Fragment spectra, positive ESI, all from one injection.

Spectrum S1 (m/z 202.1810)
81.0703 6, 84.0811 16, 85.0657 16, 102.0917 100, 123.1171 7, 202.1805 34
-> 4-Hydroxy-1-(2-hydroxyethyl)-2,2,6,6-tetramethylpiperidine, C11H23NO2, [M+H]+, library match (level 2). SMILES CC1(C)CC(O)CC(C)(C)N1CCO. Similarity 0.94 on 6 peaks. tR 0.3 min.
Peak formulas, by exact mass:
- 202.1805 = C11H24NO2+ precursor
- 123.1171 = C9H15+ loss of C2H9NO2
- 102.0917 = C5H12NO+
- 85.0657 = C5H9O+
- 84.0811 = C5H10N+ tetrahydropyridinium (piperidine type)
- 81.0703 = C6H9+

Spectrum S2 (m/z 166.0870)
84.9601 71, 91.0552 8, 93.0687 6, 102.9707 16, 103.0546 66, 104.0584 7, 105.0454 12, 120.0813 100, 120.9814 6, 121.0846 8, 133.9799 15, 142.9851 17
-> Phenylalanine, NC(Cc1ccccc1)C(=O)O; C9H11NO2, [M+H]+. No standard was run. Class: Carboxylic acids and derivatives. tR 0.5 min.
Possible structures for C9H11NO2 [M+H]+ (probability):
- Phenylalanine, NC(Cc1ccccc1)C(=O)O, p=0.91
- not listed, p=0.09
Peak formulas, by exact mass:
- 120.0813 = C8H10N+ phenylalanine immonium
- 103.0546 = C8H7+ loss of CH5NO2
- 91.0552 = C7H7+ benzyl/tropylium

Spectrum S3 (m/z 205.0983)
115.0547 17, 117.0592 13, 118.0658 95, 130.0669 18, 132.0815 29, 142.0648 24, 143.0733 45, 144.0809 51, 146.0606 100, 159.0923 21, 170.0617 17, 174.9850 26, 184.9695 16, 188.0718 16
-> Ion C11H13N2O2+, likely [M+H]+ of C11H12N2O2; structure open. tR 0.9 min.
Possible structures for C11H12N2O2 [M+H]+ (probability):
- Tryptophan, NC(Cc1c[nH]c2ccccc12)C(=O)O, p=0.22
- not listed, p=0.78
Peak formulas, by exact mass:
- 188.0718 = C11H10NO2+ loss of NH3
- 159.0923 = C10H11N2+ loss of CH2O2
- 146.0606 = C9H8NO+ loss of C2H5NO
- 144.0809 = C10H10N+ loss of CH3NO2
- 143.0733 = C10H9N+•
- 142.0648 = C10H8N+ loss of CH5NO2
- 132.0815 = C9H10N+ loss of C2H3NO2
- 118.0658 = C8H8N+ loss of C3H5NO2
- 115.0547 = C9H7+ loss of C2H6N2O2

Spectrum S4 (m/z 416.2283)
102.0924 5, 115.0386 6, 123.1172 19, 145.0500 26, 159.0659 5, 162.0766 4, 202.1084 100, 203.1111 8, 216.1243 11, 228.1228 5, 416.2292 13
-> Ion C20H34NO8+, likely [M+H]+ of C20H33NO8; structure open. tR 3.0 min.
Possible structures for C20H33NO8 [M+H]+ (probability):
- COC(=O)CCC(=O)OC1CC(C)(C)N(CCOC(=O)CCC(=O)O)C(C)(C)C1 (in silico), p=0.21
- not listed, p=0.79
Peak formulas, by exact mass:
- 416.2292 = C20H34NO8+ precursor
- 228.1228 = C11H18NO4+
- 216.1243 = C10H18NO4+
- 202.1084 = C9H16NO4+
- 162.0766 = C6H12NO4+
- 159.0659 = C7H11O4+
- 145.0500 = C6H9O4+
- 123.1172 = C9H15+
- 115.0386 = C5H7O3+
- 102.0924 = C5H12NO+

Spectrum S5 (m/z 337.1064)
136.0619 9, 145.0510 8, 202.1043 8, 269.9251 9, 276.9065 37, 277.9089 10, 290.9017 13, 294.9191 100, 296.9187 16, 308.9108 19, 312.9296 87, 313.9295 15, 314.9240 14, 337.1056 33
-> No annotation. tR 3.2 min.

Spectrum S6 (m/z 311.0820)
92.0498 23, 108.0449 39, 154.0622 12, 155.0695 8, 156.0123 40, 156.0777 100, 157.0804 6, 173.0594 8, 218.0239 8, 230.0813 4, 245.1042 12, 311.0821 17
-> The ion is C12H15N4O4S+. Class: Benzene and substituted derivatives. tR 3.8 min.
Peak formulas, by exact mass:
- 311.0821 = C12H15N4O4S+ precursor
- 245.1042 = C12H13N4O2+ loss of H2O2S
- 218.0239 = C6H8N3O4S+ loss of C6H7N
- 156.0777 = C6H10N3O2+
- 156.0123 = C6H6NO2S+
- 154.0622 = C6H8N3O2+
- 108.0449 = C6H6NO+
- 92.0498 = C6H6N+

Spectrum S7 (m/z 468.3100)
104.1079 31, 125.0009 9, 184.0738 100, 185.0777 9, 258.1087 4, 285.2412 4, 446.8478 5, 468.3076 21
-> lysophosphatidylcholine; LPC 14:0; C22H46NO7P; [M+H]+. tR 5.8 min.
Peak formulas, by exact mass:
- 468.3076 = C22H47NO7P+ precursor
- 184.0738 = C5H15NO4P+
- 125.0009 = C2H6O4P+
- 104.1079 = C5H14NO+

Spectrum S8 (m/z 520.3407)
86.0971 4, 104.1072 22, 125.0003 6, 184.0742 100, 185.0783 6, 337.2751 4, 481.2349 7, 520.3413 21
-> [M+H]+ of LPC 18:2, C26H50NO7P (rule-based lipid annotation). tR 6.2 min.
Peak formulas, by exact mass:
- 520.3413 = C26H51NO7P+ precursor
- 337.2751 = C21H37O3+
- 184.0742 = C5H15NO4P+
- 125.0003 = C2H6O4P+
- 104.1072 = C5H14NO+
- 86.0971 = C5H12N+

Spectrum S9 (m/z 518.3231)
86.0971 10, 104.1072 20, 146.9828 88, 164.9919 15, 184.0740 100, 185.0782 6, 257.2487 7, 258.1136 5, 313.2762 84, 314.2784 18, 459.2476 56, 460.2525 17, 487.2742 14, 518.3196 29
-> The ion is C24H50NNaO7P+. Class: Glycerophospholipids. tR 6.4 min.
Peak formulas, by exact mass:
- 518.3196 = C24H50NNaO7P+ precursor
- 313.2762 = C19H37O3+
- 257.2487 = C16H33O2+
- 146.9828 = C2H5NaO4P+
- 104.1072 = C5H14NO+
- 86.0971 = C5H12N+

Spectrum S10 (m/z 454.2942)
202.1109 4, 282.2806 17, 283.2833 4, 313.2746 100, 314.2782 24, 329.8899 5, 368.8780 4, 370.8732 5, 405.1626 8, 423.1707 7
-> Fragments are those of a lysophosphatidylethanolamine. Mass fits LPE 16:0, C21H44NO7P, as [M+H]+. The spectrum gives chain length, not branching or attachment site. tR 6.4 min.
Peak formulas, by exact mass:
- 313.2746 = C19H37O3+
- 282.2806 = C18H36NO+

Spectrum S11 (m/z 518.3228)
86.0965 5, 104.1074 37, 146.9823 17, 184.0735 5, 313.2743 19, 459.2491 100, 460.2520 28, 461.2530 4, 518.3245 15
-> Level 3: C24H50NO7P | [M+Na]+ | LPC 16:0 or isomer. Class: lysophosphatidylcholine. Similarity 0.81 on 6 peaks. tR 6.4 min.
Peak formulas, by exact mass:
- 518.3245 = C24H50NNaO7P+ precursor
- 459.2491 = C21H41NaO7P+ loss of C3H9N
- 313.2743 = C19H37O3+
- 146.9823 = C2H5NaO4P+
- 104.1074 = C5H14NO+
- 86.0965 = C5H12N+

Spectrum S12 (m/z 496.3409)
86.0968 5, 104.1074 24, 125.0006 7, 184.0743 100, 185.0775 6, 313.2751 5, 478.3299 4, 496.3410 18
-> lysophosphatidylcholine; LPC 16:0; C24H50NO7P; [M+H]+. tR 6.4 min.
Peak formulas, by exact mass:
- 496.3410 = C24H51NO7P+ precursor
- 478.3299 = C24H49NO6P+ loss of H2O
- 313.2751 = C19H37O3+
- 184.0743 = C5H15NO4P+
- 125.0006 = C2H6O4P+
- 104.1074 = C5H14NO+
- 86.0968 = C5H12N+

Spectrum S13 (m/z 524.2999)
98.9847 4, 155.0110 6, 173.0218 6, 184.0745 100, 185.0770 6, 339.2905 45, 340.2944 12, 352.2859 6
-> Lipid LPS 18:1 (C24H46NO9P, [M+H]+); chains and positions are not fixed. tR 6.5 min.
Peak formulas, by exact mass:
- 352.2859 = C21H38NO3+
- 339.2905 = C21H39O3+
- 184.0745 = C5H15NO4P+
- 173.0218 = C3H10O6P+
- 155.0110 = C3H8O5P+
- 98.9847 = H4O4P+

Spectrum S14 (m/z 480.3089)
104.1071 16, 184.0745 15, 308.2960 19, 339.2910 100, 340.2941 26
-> The ion is C23H47NO7P+. Class: Glycerophospholipids. tR 6.6 min.
Peak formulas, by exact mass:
- 339.2910 = C21H39O3+
- 308.2960 = C20H38NO+
- 184.0745 = C5H15NO4P+
- 104.1071 = C5H14NO+

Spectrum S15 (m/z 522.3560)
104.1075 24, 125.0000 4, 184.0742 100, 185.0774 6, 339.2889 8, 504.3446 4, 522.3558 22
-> LPC 18:1, C26H52NO7P, [M+H]+; lysophosphatidylcholine by its class-specific fragments. tR 6.6 min.
Peak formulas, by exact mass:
- 522.3558 = C26H53NO7P+ precursor
- 504.3446 = C26H51NO6P+ loss of H2O
- 184.0742 = C5H15NO4P+
- 125.0000 = C2H6O4P+
- 104.1075 = C5H14NO+

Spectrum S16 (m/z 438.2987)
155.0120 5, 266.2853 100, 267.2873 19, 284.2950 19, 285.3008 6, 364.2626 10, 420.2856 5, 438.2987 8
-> Ion C21H45NO6P+, likely [M+H]+ of C21H44NO6P; structure open. Class: Glycerophospholipids. tR 6.6 min.
Peak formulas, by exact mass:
- 438.2987 = C21H45NO6P+ precursor
- 364.2626 = C18H39NO4P+ loss of C3H6O2
- 284.2950 = C18H38NO+
- 266.2853 = C18H36N+

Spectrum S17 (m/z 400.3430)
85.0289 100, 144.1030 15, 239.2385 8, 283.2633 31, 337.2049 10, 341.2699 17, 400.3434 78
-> Level 3: CAR 16:0 | C23H45NO4 | [M+H]+. tR 6.9 min.
Peak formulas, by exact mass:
- 400.3434 = C23H46NO4+ precursor
- 341.2699 = C20H37O4+ loss of C3H9N
- 283.2633 = C18H35O2+
- 239.2385 = C16H31O+
- 144.1030 = C7H14NO2+
- 85.0289 = C4H5O2+

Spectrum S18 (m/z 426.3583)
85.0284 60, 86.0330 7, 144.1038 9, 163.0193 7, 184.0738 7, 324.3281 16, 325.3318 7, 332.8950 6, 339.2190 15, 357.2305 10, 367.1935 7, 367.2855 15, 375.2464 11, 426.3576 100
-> Lipid: CAR 18:1 (C25H47NO4, [M+H]+). tR 7.0 min.
Peak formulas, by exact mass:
- 426.3576 = C25H48NO4+ precursor
- 367.2855 = C22H39O4+ loss of C3H9N
- 324.3281 = C21H42NO+
- 184.0738 = C9H12O4+•
- 85.0284 = C4H5O2+

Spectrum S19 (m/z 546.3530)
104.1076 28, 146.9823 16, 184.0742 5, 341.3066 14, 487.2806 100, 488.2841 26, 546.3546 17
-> Lipid LPC 18:0 (C26H54NO7P, [M+Na]+), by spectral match. Belongs to lysophosphatidylcholine. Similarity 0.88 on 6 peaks. tR 7.1 min.
Peak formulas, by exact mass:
- 546.3546 = C26H54NNaO7P+ precursor
- 487.2806 = C23H45NaO7P+ loss of C3H9N
- 341.3066 = C21H41O3+
- 146.9823 = C2H5NaO4P+
- 104.1076 = C5H14NO+

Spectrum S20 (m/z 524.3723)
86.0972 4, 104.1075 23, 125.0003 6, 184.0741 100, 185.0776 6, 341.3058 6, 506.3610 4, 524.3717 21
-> LPC 18:0, C26H54NO7P, [M+H]+; lysophosphatidylcholine by its class-specific fragments. tR 7.1 min.
Peak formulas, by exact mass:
- 524.3717 = C26H55NO7P+ precursor
- 506.3610 = C26H53NO6P+ loss of H2O
- 341.3058 = C21H41O3+
- 184.0741 = C5H15NO4P+
- 125.0003 = C2H6O4P+
- 104.1075 = C5H14NO+
- 86.0972 = C5H12N+

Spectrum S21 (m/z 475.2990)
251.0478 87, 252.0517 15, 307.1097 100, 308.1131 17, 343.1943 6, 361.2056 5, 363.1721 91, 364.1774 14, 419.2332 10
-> Ion C28H44O4P+, likely [M+H]+ of C28H43O4P; structure open. Class: Organic phosphoric acids and derivatives. tR 7.9 min.
Possible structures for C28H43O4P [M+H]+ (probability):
- bis(2,4-ditert-butylphenyl) hydrogen phosphate, CC(C)(C)c1ccc(OP(=O)(O)Oc2ccc(C(C)(C)C)cc2C(C)(C)C)c(C(C)(C)C)c1, p=0.30
- bis(2,6-ditert-butylphenyl) hydrogen phosphate, CC(C)(C)c1cccc(C(C)(C)C)c1OP(=O)(O)Oc1c(C(C)(C)C)cccc1C(C)(C)C, p=0.07
- CC(C)(C)CC(C)(C)c1ccc(OP(=O)(O)Oc2ccc(C(C)(C)CC(C)(C)C)cc2)cc1, p=0.04
- bis(3,5-ditert-butylphenyl) hydrogen phosphate, CC(C)(C)c1cc(OP(=O)(O)Oc2cc(C(C)(C)C)cc(C(C)(C)C)c2)cc(C(C)(C)C)c1, p=0.03
- not listed, p=0.56
Peak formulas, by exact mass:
- 363.1721 = C20H28O4P+
- 307.1097 = C16H20O4P+
- 251.0478 = C12H12O4P+

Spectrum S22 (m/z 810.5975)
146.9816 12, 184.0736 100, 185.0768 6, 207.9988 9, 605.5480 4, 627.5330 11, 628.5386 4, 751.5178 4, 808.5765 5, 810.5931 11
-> The ion is C44H86NNaO8P+. Class: Glycerophospholipids. tR 8.7 min.
Peak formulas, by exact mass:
- 810.5931 = C44H86NNaO8P+ precursor
- 627.5330 = C39H72NaO4+
- 605.5480 = C37H74NaO4+
- 207.9988 = C3H8NNaO6P+
- 146.9816 = C2H5NaO4P+

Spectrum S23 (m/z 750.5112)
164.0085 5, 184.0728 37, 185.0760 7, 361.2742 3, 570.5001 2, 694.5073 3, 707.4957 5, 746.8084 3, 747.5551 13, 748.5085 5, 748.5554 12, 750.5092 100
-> [M+H]+ of PC 34:6, C42H72NO8P (rule-based lipid annotation). tR 9.1 min.
Peak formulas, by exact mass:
- 750.5092 = C42H73NO8P+ precursor
- 361.2742 = C23H37O3+
- 184.0728 = C9H12O4+•

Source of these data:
Sample origin: Mus musculus
Instrument: impact
Preparation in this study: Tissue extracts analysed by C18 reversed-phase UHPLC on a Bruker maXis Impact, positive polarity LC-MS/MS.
Material: cervix
Treatment: Trichomonas colonization
Method: C18 RP-UHPLC positive maXis Impact
